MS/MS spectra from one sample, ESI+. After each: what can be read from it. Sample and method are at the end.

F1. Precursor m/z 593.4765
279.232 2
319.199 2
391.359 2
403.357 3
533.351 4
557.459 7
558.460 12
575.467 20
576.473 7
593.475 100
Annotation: Ion formula C36H65O6+; adduct and structure open. Likely class: Fatty Acyls. RT = 2.3 min.
Annotated peaks: 593.475 precursor; 575.467 C36H63O5+; 403.357 C27H47O2+; 279.232 C18H31O2+

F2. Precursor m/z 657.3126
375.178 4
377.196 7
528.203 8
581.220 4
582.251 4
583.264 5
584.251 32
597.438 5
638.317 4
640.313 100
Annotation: Unknown. RT = 2.7 min

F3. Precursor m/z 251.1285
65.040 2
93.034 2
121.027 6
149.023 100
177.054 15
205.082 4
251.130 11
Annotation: Likely formula C14H18O4 ([M+H]+, ion C14H19O4+). RT = 0.8 min.
Annotated peaks: 177.054 C10H9O3+; 149.023 C8H5O3+; 121.027 C7H5O2+
Ranked candidates for C14H18O4 [M+H]+: 20% 2-O-butyl 1-O-ethyl benzene-1,2-dicarboxylate, CCCCOC(=O)c1ccccc1C(=O)OCC; 80% something else

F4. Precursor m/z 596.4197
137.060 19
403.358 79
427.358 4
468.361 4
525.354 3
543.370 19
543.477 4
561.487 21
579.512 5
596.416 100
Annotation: Likely formula C33H54O8 ([M+NH4]+, ion C33H58NO8+). RT = 2.7 min.
Annotated peaks: 596.416 precursor; 543.370 C33H51O6+; 525.354 C33H49O5+; 427.358 C29H47O2+; 403.358 C27H47O2+; 137.060 C8H9O2+

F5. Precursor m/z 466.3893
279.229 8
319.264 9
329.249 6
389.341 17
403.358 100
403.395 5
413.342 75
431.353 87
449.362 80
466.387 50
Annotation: Ion formula C28H52NO4+; adduct and structure open. RT = 1.9 min.
Annotated peaks: 466.387 precursor; 449.362 C28H49O4+; 431.353 C28H47O3+; 413.342 C28H45O2+; 403.358 C27H47O2+; 389.341 C26H45O2+; 319.264 C21H35O2+

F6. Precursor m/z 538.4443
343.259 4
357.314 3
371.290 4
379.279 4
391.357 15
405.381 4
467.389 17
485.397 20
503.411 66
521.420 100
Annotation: Likely formula C32H56O5 ([M+NH4]+, ion C32H60NO5+). RT = 1.5 min.
Annotated peaks: 521.420 C32H57O5+; 503.411 C32H55O4+; 485.397 C32H53O3+; 467.389 C32H51O2+; 391.357 C26H47O2+

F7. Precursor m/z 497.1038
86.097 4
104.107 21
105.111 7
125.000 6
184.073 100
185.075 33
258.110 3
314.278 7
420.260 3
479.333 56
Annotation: No confident match or formula. RT = 1.6 min

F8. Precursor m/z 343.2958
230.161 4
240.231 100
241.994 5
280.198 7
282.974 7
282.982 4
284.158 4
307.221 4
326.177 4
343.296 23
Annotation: Ion formula C19H39N2O3+; adduct and structure open. Likely class: Carboxylic acids and derivatives. RT = 0.7 min.
Annotated peaks: 343.296 precursor; 240.231 C15H30NO+

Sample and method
Organism or sample type: Homo sapiens
Study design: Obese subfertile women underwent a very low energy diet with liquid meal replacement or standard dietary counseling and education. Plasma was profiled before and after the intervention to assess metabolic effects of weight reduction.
Sample metadata: material: plasma
Dataset: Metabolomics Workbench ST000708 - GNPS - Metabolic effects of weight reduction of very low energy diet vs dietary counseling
